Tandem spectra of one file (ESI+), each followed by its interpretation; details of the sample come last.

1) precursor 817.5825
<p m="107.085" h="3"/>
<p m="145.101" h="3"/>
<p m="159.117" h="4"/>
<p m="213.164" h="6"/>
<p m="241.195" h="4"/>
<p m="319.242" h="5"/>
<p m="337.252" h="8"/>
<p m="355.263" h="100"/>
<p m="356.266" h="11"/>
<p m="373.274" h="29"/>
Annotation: The ion is C48H81O10+. Likely class: Steroids and steroid derivatives. RT = 256 s.
Candidates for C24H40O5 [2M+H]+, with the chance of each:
  Muricholic acid, CC(CCC(=O)O)C1CCC2C3C(O)C(O)C4CC(O)CCC4(C)C3CCC12C: 30%
  other: 70%
Peak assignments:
  213.164 = C16H21+
  241.195 = C18H25+
  319.242 = C24H31+
  337.252 = C24H33O+
  355.263 = C24H35O2+
  373.274 = C24H37O3+

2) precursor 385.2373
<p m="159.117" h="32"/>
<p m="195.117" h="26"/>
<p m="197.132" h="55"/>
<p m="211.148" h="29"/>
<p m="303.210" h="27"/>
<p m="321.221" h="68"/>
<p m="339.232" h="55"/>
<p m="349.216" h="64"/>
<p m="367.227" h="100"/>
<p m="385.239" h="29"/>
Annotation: The ion is C24H33O4+. Likely class: Steroids and steroid derivatives. RT = 266 s.
Candidates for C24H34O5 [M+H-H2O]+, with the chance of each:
  Dehydrocholic acid, CC(CCC(=O)O)C1CCC2C3C(=O)CC4CC(=O)CCC4(C)C3CC(=O)C12C: 20%
  3,12,15-Trioxo-5beta-cholan-24-oic Acid, CC(CCC(=O)O)C1CC(=O)C2C3CCC4CC(=O)CCC4(C)C3CC(=O)C12C: 7%
  other: 73%
Peak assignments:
  159.117 = C12H15+
  195.117 = C15H15+
  197.132 = C15H17+
  211.148 = C16H19+
  303.210 = C23H27+
  321.221 = C23H29O+
  339.232 = C23H31O2+
  349.216 = C24H29O2+
  367.227 = C24H31O3+
  385.239 = C24H33O4+ (precursor)

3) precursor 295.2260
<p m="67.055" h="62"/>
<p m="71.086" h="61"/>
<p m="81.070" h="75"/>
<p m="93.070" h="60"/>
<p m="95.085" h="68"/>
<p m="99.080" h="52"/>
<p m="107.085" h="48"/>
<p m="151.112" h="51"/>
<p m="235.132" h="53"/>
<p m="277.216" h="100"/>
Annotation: Lipid FA 18:3;O (C18H30O3, [M+H]+), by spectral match. Belongs to fatty acid. RT = 263 s.
Peak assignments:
  67.055 = C5H7+
  71.086 = C5H11+
  81.070 = C6H9+
  93.070 = C7H9+
  95.085 = C7H11+
  99.080 = C6H11O+
  107.085 = C8H11+
  151.112 = C10H15O+
  277.216 = C18H29O2+

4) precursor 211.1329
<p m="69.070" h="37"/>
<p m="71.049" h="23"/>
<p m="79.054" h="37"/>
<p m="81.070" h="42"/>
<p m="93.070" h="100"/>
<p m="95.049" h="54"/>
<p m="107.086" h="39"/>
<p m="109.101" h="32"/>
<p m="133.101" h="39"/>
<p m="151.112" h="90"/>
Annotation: C12H19O3+; most likely C12H18O3 as [M+H]+. No structure assigned. RT = 259 s.
Peak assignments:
  69.070 = C5H9+
  71.049 = C4H7O+
  79.054 = C6H7+
  81.070 = C6H9+
  93.070 = C7H9+
  95.049 = C6H7O+
  107.086 = C8H11+
  109.101 = C8H13+
  151.112 = C10H15O+

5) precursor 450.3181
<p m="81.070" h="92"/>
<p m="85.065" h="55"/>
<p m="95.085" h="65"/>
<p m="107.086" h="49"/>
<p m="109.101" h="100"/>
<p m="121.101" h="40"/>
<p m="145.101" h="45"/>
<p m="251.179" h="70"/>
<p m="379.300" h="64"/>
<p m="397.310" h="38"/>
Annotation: The ion is C26H44NO5+. RT = 275 s.
Peak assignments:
  81.070 = C6H9+
  85.065 = C5H9O+
  95.085 = C7H11+
  107.086 = C8H11+
  109.101 = C8H13+
  121.101 = C9H13+
  145.101 = C11H13+

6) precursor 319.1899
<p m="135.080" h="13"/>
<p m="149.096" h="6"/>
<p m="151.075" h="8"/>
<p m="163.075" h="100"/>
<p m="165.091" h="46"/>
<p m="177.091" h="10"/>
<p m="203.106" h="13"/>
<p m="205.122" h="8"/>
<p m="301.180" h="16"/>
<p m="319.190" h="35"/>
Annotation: The ion is C19H27O4+. RT = 268 s.
Peak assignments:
  135.080 = C9H11O+
  149.096 = C10H13O+
  151.075 = C9H11O2+
  163.075 = C10H11O2+
  165.091 = C10H13O2+
  177.091 = C11H13O2+
  203.106 = C13H15O2+
  205.122 = C13H17O2+
  301.180 = C19H25O3+
  319.190 = C19H27O4+ (precursor)

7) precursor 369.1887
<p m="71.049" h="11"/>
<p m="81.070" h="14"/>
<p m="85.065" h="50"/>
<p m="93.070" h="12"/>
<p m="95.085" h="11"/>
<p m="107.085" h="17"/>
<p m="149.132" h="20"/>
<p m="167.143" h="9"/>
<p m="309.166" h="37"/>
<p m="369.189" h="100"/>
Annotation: C17H30NaO7+; most likely C17H30O7 as [M+Na]+. No structure assigned. RT = 265 s.
Peak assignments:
  71.049 = C4H7O+
  81.070 = C6H9+
  85.065 = C5H9O+
  93.070 = C7H9+
  95.085 = C7H11+
  107.085 = C8H11+
  149.132 = C11H17+
  167.143 = C11H19O+
  309.166 = C15H26NaO5+
  369.189 = C17H30NaO7+ (precursor)

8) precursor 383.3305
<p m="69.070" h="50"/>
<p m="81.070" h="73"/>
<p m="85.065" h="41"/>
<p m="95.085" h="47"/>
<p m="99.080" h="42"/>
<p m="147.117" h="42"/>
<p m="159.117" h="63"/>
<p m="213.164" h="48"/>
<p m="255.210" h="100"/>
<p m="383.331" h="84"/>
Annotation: The ion is C27H43O+. Likely class: Steroids and steroid derivatives. RT = 274 s.
Peak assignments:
  69.070 = C5H9+
  81.070 = C6H9+
  85.065 = C5H9O+
  95.085 = C7H11+
  99.080 = C6H11O+
  147.117 = C11H15+
  159.117 = C12H15+
  213.164 = C16H21+
  255.210 = C19H27+
  383.331 = C27H43O+ (precursor)

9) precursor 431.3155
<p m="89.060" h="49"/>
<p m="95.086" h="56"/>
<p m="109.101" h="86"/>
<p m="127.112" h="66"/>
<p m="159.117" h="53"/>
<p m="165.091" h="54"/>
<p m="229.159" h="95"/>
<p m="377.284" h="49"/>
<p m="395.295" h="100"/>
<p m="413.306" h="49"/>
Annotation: The ion is C27H43O4+. Likely class: Steroids and steroid derivatives. RT = 253 s.
Peak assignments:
  95.086 = C7H11+
  109.101 = C8H13+
  127.112 = C8H15O+
  159.117 = C12H15+
  165.091 = C10H13O2+
  229.159 = C16H21O+
  377.284 = C27H37O+
  395.295 = C27H39O2+
  413.306 = C27H41O3+

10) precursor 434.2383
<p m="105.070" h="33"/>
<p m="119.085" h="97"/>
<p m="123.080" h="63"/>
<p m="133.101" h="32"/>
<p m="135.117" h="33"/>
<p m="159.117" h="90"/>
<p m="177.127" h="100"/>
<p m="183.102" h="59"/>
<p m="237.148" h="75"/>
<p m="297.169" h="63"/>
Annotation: C20H36NO9+; most likely C20H32O9 as [M+NH4]+. No structure assigned. Likely class: Carboxylic acids and derivatives. RT = 270 s.
Peak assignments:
  105.070 = C8H9+
  119.085 = C9H11+
  123.080 = C8H11O+
  135.117 = C10H15+
  159.117 = C12H15+
  177.127 = C12H17O+
  183.102 = C10H15O3+
  237.148 = C14H21O3+
  297.169 = C16H25O5+

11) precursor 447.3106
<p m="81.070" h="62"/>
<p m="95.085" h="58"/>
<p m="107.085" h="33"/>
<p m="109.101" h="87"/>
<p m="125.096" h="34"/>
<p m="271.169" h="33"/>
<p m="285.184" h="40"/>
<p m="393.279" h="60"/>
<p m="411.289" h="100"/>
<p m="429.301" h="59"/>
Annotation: The ion is C27H43O5+. Likely class: Steroids and steroid derivatives. RT = 265 s.
Peak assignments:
  81.070 = C6H9+
  95.085 = C7H11+
  107.085 = C8H11+
  109.101 = C8H13+
  125.096 = C8H13O+
  271.169 = C18H23O2+
  285.184 = C19H25O2+
  393.279 = C27H37O2+
  411.289 = C27H39O3+
  429.301 = C27H41O4+

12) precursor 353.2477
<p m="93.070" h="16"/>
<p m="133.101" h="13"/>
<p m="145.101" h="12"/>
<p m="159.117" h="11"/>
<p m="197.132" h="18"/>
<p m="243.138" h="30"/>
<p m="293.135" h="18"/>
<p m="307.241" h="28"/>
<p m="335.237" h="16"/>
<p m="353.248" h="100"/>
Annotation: The ion is C24H33O2+. RT = 246 s.
Peak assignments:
  93.070 = C7H9+
  145.101 = C11H13+
  159.117 = C12H15+
  197.132 = C15H17+
  243.138 = C16H19O2+
  307.241 = C23H31+
  335.237 = C24H31O+
  353.248 = C24H33O2+ (precursor)

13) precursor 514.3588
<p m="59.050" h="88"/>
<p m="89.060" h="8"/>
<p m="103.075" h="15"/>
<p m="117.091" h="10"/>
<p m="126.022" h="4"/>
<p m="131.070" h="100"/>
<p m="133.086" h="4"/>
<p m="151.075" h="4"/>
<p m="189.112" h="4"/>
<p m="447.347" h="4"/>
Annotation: C24H52NO10+; most likely C24H48O10 as [M+NH4]+. No structure assigned. RT = 273 s.
Candidates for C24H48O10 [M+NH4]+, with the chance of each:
  CC(O)COC(C)COC(C)COC(C)COC(C)COC(C)COC(C)COC(C)C(=O)O (in silico): 16%
  CC(O)COC(C)COC(C)COC(C)C(=O)OC(C)COC(C)COC(C)COC(C)CO: 8%
  CC(O)COC(C)COC(C)COC(C)COC(C)COC(C)COC(C)COCCC(=O)O: 4%
  other: 72%
Peak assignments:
  59.050 = C3H7O+
  89.060 = C4H9O2+
  103.075 = C5H11O2+
  117.091 = C6H13O2+
  131.070 = C6H11O3+
  151.075 = C9H11O2+

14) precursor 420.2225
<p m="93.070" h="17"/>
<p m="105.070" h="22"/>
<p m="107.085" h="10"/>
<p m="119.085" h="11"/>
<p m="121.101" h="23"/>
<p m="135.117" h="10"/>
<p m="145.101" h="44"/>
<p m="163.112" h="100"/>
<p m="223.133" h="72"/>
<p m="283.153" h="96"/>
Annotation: C19H34NO9+; most likely C19H30O9 as [M+NH4]+. No structure assigned. RT = 255 s.
Candidates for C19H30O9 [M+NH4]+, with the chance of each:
  CC(=O)OCC(OC(C)=O)C(OC(C)=O)C1OC(C)(C)CC(OC(C)=O)C1C: 7%
  CCC(OC(C)=O)C(C)C1OC(OC(C)=O)(C(=O)OC)CC(OC(C)=O)C1C: 3%
  other: 90%
Peak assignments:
  93.070 = C7H9+
  105.070 = C8H9+
  107.085 = C8H11+
  119.085 = C9H11+
  121.101 = C9H13+
  135.117 = C10H15+
  145.101 = C11H13+
  163.112 = C11H15O+
  223.133 = C13H19O3+
  283.153 = C15H23O5+

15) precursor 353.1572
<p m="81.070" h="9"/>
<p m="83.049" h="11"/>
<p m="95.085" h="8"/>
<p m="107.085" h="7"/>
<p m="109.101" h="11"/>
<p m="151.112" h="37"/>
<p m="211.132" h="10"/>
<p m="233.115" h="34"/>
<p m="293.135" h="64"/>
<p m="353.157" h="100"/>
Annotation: C16H26NaO7+; most likely C16H26O7 as [M+Na]+. No structure assigned. RT = 272 s.
Peak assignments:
  81.070 = C6H9+
  83.049 = C5H7O+
  95.085 = C7H11+
  107.085 = C8H11+
  109.101 = C8H13+
  151.112 = C10H15O+
  211.132 = C12H19O3+
  233.115 = C12H18NaO3+
  293.135 = C14H22NaO5+
  353.157 = C16H26NaO7+ (precursor)

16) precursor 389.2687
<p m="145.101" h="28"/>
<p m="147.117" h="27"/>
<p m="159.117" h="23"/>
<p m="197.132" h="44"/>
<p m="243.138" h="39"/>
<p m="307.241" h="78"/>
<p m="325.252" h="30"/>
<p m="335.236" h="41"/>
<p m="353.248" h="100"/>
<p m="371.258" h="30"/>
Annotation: The ion is C24H37O4+. Likely class: Steroids and steroid derivatives. RT = 246 s.
Peak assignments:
  145.101 = C11H13+
  147.117 = C11H15+
  159.117 = C12H15+
  197.132 = C15H17+
  243.138 = C16H19O2+
  307.241 = C23H31+
  325.252 = C23H33O+
  335.236 = C24H31O+
  353.248 = C24H33O2+
  371.258 = C24H35O3+

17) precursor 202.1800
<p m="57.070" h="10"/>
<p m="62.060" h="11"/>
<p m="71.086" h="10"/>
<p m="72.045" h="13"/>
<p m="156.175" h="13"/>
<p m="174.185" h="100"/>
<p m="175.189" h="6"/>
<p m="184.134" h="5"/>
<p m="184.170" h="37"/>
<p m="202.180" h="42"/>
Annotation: C11H24NO2+; most likely C11H23NO2 as [M+H]+. No structure assigned. Likely class: Carboxylic acids and derivatives. RT = 273 s.
Candidates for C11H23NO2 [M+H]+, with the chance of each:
  CCCCCCCCN(C=O)CCO (in silico): 19%
  other: 81%
Peak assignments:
  57.070 = C4H9+
  62.060 = C2H8NO+
  71.086 = C5H11+
  72.045 = C3H6NO+
  156.175 = C10H22N+
  174.185 = C10H24NO+
  184.170 = C11H22NO+
  202.180 = C11H24NO2+ (precursor)

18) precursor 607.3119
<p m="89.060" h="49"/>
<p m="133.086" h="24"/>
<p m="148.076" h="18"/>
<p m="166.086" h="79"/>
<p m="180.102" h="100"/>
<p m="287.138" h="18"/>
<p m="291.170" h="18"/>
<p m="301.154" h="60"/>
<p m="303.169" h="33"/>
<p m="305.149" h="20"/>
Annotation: The ion is C33H43N4O7+. Likely class: Tetrapyrroles and derivatives. RT = 269 s.
Peak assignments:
  148.076 = C9H10NO+
  166.086 = C9H12NO2+
  180.102 = C10H14NO2+
  287.138 = C16H19N2O3+
  291.170 = C16H23N2O3+
  301.154 = C17H21N2O3+
  303.169 = C17H23N2O3+
  305.149 = C16H21N2O4+

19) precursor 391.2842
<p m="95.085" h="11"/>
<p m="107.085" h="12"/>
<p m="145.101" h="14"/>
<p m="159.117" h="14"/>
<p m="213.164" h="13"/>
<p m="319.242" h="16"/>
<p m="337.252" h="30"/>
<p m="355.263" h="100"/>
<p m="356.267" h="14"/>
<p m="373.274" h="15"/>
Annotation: C24H40O5, seen as [M+H-H2O]+. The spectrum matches cholic acid, CC(CCC(=O)O)C1CCC2C3C(O)CC4CC(O)CCC4(C)C3CC(O)C12C (MSI level 2). The isomer 3a,4b,7a-trihydroxy-5b-cholanoic acid (CC(CCC(=O)O)C1CCC2C3C(O)CC4C(O)C(O)CCC4(C)C3CCC12C) fits about as well. Belongs to Steroids and steroid derivatives. RT = 256 s.
Peak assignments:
  95.085 = C7H11+
  107.085 = C8H11+
  145.101 = C11H13+
  159.117 = C12H15+
  213.164 = C16H21+
  319.242 = C24H31+
  337.252 = C24H33O+
  355.263 = C24H35O2+
  373.274 = C24H37O3+

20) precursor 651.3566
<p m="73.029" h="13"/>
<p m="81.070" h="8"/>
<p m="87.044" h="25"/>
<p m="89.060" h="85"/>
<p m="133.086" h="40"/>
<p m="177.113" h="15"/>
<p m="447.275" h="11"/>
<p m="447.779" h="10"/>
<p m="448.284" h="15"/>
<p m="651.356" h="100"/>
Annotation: C29H56NaO14+; most likely C29H56O14 as [M+Na]+. No structure assigned. Another ion of the same compound would help confirm this. RT = 248 s.
Peak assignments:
  73.029 = C3H5O2+
  81.070 = C6H9+
  87.044 = C4H7O2+
  89.060 = C4H9O2+
  177.113 = C8H17O4+
  447.275 = C26H39O6+
  448.284 = C26H40O6+•
  651.356 = C29H56NaO14+ (precursor)

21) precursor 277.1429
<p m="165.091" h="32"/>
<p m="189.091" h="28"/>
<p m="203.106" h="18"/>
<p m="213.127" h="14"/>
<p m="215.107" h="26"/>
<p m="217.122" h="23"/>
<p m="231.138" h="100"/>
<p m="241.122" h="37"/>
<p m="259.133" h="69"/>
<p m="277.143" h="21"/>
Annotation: C16H21O4+; most likely C16H20O4 as [M+H]+. No structure assigned. RT = 245 s.
Candidates, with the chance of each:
  CC1=C(C)C(=O)C(CCC2(C)CCC(=O)O2)=C(C)C1=O as [M+H]+: 21%
  CC(=CCC1=C(C)C(=O)C(C)=C(C)C1=O)CCC(=O)O as [M+H]+: 16%
  Tocopheronic acid, CC1=C(C)C(=O)C(CCC(C)(O)CCC(=O)O)=C(C)C1=O as [M+H-H2O]+: 7%
  other: 56%
Peak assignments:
  165.091 = C10H13O2+
  189.091 = C12H13O2+
  203.106 = C13H15O2+
  213.127 = C15H17O+
  215.107 = C14H15O2+
  217.122 = C14H17O2+
  231.138 = C15H19O2+
  241.122 = C16H17O2+
  259.133 = C16H19O3+
  277.143 = C16H21O4+ (precursor)

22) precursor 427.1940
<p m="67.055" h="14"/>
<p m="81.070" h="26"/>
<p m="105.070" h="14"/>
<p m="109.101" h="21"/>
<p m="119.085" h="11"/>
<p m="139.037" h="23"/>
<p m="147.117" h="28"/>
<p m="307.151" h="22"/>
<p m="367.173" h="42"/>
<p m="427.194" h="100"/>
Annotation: C19H32NaO9+; most likely C19H32O9 as [M+Na]+. No structure assigned. Likely class: Carboxylic acids and derivatives. RT = 270 s.
Peak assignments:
  67.055 = C5H7+
  81.070 = C6H9+
  105.070 = C8H9+
  109.101 = C8H13+
  119.085 = C9H11+
  139.037 = C5H8NaO3+
  147.117 = C11H15+
  307.151 = C15H24NaO5+
  367.173 = C17H28NaO7+
  427.194 = C19H32NaO9+ (precursor)

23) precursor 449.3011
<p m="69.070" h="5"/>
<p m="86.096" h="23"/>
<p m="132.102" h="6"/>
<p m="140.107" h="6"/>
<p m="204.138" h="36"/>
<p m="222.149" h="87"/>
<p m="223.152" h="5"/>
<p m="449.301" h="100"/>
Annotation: Ion formula probably C25H41N2O5+. RT = 247 s.
Peak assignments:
  69.070 = C5H9+
  86.096 = C5H12N+
  132.102 = C6H14NO2+
  140.107 = C8H14NO+
  204.138 = C13H18NO+
  222.149 = C13H20NO2+
  449.301 = C25H41N2O5+ (precursor)

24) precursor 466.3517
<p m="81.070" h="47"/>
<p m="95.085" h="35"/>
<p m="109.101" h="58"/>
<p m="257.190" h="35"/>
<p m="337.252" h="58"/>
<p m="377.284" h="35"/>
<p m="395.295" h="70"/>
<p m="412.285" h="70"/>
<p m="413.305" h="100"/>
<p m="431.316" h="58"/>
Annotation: The ion is C27H48NO5+. RT = 268 s.
Peak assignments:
  81.070 = C6H9+
  95.085 = C7H11+
  109.101 = C8H13+
  337.252 = C24H33O+
  377.284 = C27H37O+
  395.295 = C27H39O2+
  413.305 = C27H41O3+
  431.316 = C27H43O4+

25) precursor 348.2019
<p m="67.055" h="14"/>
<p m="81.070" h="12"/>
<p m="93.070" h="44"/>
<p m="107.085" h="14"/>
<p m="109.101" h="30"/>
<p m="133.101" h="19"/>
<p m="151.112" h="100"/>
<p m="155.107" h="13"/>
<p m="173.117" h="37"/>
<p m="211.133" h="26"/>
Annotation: C16H30NO7+; most likely C16H26O7 as [M+NH4]+. No structure assigned. RT = 266 s.
Peak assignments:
  67.055 = C5H7+
  81.070 = C6H9+
  93.070 = C7H9+
  107.085 = C8H11+
  109.101 = C8H13+
  151.112 = C10H15O+
  155.107 = C9H15O2+
  173.117 = C9H17O3+
  211.133 = C12H19O3+

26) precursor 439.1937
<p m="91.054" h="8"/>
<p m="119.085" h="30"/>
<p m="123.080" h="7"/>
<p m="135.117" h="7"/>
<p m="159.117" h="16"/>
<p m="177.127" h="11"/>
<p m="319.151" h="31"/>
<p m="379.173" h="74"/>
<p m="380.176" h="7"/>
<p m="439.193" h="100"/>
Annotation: C20H32NaO9+; most likely C20H32O9 as [M+Na]+. No structure assigned. Likely class: Carboxylic acids and derivatives. RT = 269 s.
Peak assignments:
  91.054 = C7H7+
  119.085 = C9H11+
  123.080 = C8H11O+
  135.117 = C10H15+
  159.117 = C12H15+
  177.127 = C12H17O+
  319.151 = C16H24NaO5+
  379.173 = C18H28NaO7+
  439.193 = C20H32NaO9+ (precursor)

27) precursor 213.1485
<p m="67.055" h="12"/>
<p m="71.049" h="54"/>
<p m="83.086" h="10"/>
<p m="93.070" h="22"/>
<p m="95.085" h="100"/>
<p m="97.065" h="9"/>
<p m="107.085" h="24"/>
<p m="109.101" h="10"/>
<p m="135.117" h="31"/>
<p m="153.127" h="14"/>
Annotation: The ion is C12H21O3+. RT = 270 s.
Peak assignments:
  67.055 = C5H7+
  71.049 = C4H7O+
  83.086 = C6H11+
  93.070 = C7H9+
  95.085 = C7H11+
  97.065 = C6H9O+
  107.085 = C8H11+
  109.101 = C8H13+
  135.117 = C10H15+
  153.127 = C10H17O+

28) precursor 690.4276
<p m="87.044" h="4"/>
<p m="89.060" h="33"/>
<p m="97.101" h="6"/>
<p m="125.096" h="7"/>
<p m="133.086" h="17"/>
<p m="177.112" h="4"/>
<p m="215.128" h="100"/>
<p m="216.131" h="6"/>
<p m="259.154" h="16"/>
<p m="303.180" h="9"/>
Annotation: C31H64NO15+; most likely C31H60O15 as [M+NH4]+. No structure assigned. RT = 249 s.
Candidates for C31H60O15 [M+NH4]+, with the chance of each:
  O=C(O)CCCCCCCC(=O)OCCOCCOCCOCCOCCOCCOCCOCCOCCOCCOCCO (in silico): 20%
  other: 80%
Peak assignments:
  87.044 = C4H7O2+
  89.060 = C4H9O2+
  97.101 = C7H13+
  125.096 = C8H13O+
  177.112 = C8H17O4+
  215.128 = C11H19O4+
  259.154 = C13H23O5+
  303.180 = C15H27O6+

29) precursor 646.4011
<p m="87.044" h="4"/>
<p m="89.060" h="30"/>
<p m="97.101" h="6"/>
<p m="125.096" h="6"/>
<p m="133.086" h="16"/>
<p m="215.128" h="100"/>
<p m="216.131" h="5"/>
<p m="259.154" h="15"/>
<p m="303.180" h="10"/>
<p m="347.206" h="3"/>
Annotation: C29H60NO14+; most likely C29H56O14 as [M+NH4]+. No structure assigned. RT = 247 s.
Candidates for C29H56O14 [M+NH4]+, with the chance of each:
  O=C(O)CCCCCCCC(=O)OCCOCCOCCOCCOCCOCCOCCOCCOCCOCCO (in silico): 16%
  other: 84%
Peak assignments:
  89.060 = C4H9O2+
  97.101 = C7H13+
  125.096 = C8H13O+
  215.128 = C11H19O4+
  259.154 = C13H23O5+
  303.180 = C15H27O6+

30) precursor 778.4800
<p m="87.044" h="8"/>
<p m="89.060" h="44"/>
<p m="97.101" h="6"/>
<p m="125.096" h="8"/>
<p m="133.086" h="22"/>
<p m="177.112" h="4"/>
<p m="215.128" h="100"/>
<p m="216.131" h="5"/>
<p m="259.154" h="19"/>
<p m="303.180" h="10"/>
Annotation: C35H72NO17+; most likely C35H68O17 as [M+NH4]+. No structure assigned. RT = 254 s.
Candidates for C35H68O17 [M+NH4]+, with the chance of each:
  O=C(O)CCCCCCCC(=O)OCCOCCOCCOCCOCCOCCOCCOCCOCCOCCOCCOCCOCCO (in silico): 22%
  other: 78%
Peak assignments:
  87.044 = C4H7O2+
  89.060 = C4H9O2+
  97.101 = C7H13+
  125.096 = C8H13O+
  177.112 = C8H17O4+
  215.128 = C11H19O4+
  259.154 = C13H23O5+
  303.180 = C15H27O6+

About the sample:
Source: Homo sapiens
MS platform: Q Exactive
Study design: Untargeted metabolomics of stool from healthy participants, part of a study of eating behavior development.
Clinical group: healthy
Method: C18 RP-UHPLC, Q Exactive, positive mode
Material: stool
Extract: ethanol-water (9:1)
Study: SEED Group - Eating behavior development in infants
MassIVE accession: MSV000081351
